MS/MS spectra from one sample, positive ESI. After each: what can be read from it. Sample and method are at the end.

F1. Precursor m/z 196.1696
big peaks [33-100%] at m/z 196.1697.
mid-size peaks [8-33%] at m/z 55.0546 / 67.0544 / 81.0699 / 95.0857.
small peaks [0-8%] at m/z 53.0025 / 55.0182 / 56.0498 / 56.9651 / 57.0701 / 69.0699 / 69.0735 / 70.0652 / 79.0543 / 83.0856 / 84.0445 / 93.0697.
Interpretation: C12H22NO+; most likely C12H21NO as [M+H]+. No structure assigned. (p = 0.75). Retention 284 s.
Assigned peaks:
53.0025 = C3HO+
55.0182 = C3H3O+
55.0546 = C4H7+
56.0498 = C3H6N+
57.0701 = C4H9+
67.0544 = C5H7+
69.0699 = C5H9+
70.0652 = C4H8N+
79.0543 = C6H7+
81.0699 = C6H9+
83.0856 = C6H11+
84.0445 = C4H6NO+
93.0697 = C7H9+
95.0857 = C7H11+
196.1697 = precursor
Ranked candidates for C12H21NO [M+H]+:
5-[(E)-oct-1-enyl]pyrrolidin-2-one, CCCCCCC=CC1CCC(=O)N1 0.16
something else 0.84

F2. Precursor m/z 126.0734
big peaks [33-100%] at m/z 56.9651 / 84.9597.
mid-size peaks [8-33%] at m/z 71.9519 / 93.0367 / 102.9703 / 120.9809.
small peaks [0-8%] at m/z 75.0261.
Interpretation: Unknown. Retention 305 s.

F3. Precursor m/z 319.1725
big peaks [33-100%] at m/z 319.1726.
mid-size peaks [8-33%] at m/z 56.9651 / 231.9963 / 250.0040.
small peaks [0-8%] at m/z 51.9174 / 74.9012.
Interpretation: No confident match or formula. Retention 305 s.

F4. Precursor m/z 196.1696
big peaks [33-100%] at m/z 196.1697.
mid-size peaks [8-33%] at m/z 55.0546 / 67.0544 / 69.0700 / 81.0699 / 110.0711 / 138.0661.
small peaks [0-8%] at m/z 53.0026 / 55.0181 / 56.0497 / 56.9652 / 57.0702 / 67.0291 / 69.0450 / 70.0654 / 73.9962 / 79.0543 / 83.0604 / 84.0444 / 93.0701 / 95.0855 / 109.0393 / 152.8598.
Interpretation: Ion formula C12H22NO+; adduct and structure open. (p = 0.99). Retention 308 s.
Assigned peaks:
53.0026 = C3HO+
55.0181 = C3H3O+
55.0546 = C4H7+
56.0497 = C3H6N+
57.0702 = C4H9+
67.0544 = C5H7+
69.0700 = C5H9+
70.0654 = C4H8N+
79.0543 = C6H7+
81.0699 = C6H9+
84.0444 = C4H6NO+
93.0701 = C7H9+
95.0855 = C7H11+
196.1697 = precursor

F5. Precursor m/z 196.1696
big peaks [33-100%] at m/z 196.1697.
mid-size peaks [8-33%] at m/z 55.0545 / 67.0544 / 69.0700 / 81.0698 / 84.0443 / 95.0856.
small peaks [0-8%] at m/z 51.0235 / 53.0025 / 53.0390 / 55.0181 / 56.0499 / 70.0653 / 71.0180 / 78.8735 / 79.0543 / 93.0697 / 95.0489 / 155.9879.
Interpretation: C12H22NO+; most likely C12H21NO as [M+H]+. No structure assigned. (p = 0.74). Retention 331 s.
Assigned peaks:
51.0235 = C4H3+
53.0025 = C3HO+
53.0390 = C4H5+
55.0181 = C3H3O+
55.0545 = C4H7+
56.0499 = C3H6N+
67.0544 = C5H7+
69.0700 = C5H9+
70.0653 = C4H8N+
79.0543 = C6H7+
81.0698 = C6H9+
84.0443 = C4H6NO+
93.0697 = C7H9+
95.0489 = C6H7O+
95.0856 = C7H11+
196.1697 = precursor
Ranked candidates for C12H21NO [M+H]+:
5-[(E)-oct-1-enyl]pyrrolidin-2-one, CCCCCCC=CC1CCC(=O)N1 0.16
something else 0.84

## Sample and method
Species: Homo sapiens
MS platform: Q Exactive
Clinical group: first episode psychosis
Material: plasma
Study: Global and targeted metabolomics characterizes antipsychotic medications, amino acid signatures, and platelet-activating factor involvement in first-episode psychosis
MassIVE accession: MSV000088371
